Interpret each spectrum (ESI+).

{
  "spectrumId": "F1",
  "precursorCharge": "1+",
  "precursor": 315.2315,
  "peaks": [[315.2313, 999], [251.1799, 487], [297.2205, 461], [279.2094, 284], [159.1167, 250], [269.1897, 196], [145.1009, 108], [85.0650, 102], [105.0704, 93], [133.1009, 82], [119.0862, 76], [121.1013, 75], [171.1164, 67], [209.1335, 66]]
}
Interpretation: Fragments: 297.2205 C21H29O+, 251.1799 C19H23+, 159.1167 C12H15+. The ion is C21H31O2+. Likely class: Steroids and steroid derivatives. Confidence 1.00. It comes off at 221 s.
Possible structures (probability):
7-Dehydropregnenolone, CC(=O)C1CCC2C3=CC=C4CC(O)CCC4(C)C3CCC12C as [M+H]+ 0.23
Alfaxalone, CC(=O)C1CCC2C3CCC4CC(O)CCC4(C)C3C(=O)CC12C as [M+H-H2O]+ 0.14
7alpha-hydroxypregnenolone, CC(=O)C1CCC2C3C(O)C=C4CC(O)CCC4(C)C3CCC12C as [M+H-H2O]+ 0.03
none of these 0.60

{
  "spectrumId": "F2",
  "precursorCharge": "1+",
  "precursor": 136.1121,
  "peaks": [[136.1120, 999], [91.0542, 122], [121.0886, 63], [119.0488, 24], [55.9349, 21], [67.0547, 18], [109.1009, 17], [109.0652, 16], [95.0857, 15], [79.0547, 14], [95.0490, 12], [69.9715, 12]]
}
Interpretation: Fragments: 109.1009 C8H13+, 91.0542 C7H7+, 67.0547 C5H7+. The ion is C9H14N+. Confidence 1.00. It comes off at 152 s.

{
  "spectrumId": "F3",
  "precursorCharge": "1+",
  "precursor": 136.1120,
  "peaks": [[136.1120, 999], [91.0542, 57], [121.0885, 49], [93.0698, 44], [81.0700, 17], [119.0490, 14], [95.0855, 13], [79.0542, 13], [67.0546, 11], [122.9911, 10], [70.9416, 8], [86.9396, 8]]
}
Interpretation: The ion is C9H14N+. Confidence 1.00. It comes off at 208 s.

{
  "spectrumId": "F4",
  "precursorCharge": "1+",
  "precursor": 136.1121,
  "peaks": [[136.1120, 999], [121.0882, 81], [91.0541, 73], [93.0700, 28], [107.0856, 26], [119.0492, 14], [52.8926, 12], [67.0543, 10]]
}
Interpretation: Main product ions: 107.0856 C8H11+, 93.0700 C7H9+, 91.0541 C7H7+, 67.0543 C5H7+. The ion is C9H14N+. Confidence 1.00. It comes off at 171 s.

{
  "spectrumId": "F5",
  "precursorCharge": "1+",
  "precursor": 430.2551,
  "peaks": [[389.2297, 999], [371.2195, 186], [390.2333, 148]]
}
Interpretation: Unknown. It comes off at 199 s.

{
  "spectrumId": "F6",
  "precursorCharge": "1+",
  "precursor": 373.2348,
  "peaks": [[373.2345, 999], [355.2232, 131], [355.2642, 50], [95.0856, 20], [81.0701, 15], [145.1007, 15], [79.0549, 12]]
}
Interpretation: Likely formula C21H34O4 ([M+Na]+, ion C21H34NaO4+). Confidence 0.91. It comes off at 234 s.
Possible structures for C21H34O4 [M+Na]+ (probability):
Carboprostacyclin, CCCCCC(O)C=CC1C(O)CC2CC(=CCCCC(=O)O)CC21 0.15
5-trans U-46619, CCCCCC(O)C=CC1C2CC(CO2)C1CC=CCCCC(=O)O 0.05
none of these 0.80

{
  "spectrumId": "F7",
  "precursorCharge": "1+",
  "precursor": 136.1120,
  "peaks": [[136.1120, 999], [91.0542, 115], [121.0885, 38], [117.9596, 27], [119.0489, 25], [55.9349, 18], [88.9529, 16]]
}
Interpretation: The ion is C9H14N+. Confidence 1.00. It comes off at 119 s.

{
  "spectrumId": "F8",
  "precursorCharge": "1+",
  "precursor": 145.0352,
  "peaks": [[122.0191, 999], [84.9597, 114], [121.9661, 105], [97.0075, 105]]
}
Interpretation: Unknown. It comes off at 97 s.

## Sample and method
Species: Rattus norvegicus
Acquired on: Q Exactive
Extract: 50% MeOH
Material: cecum
Setting: site NY
Method: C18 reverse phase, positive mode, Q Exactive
Title: CMI - SEED - Cecum Metabolomics
Keywords: rat, cecum, SEED, CMI
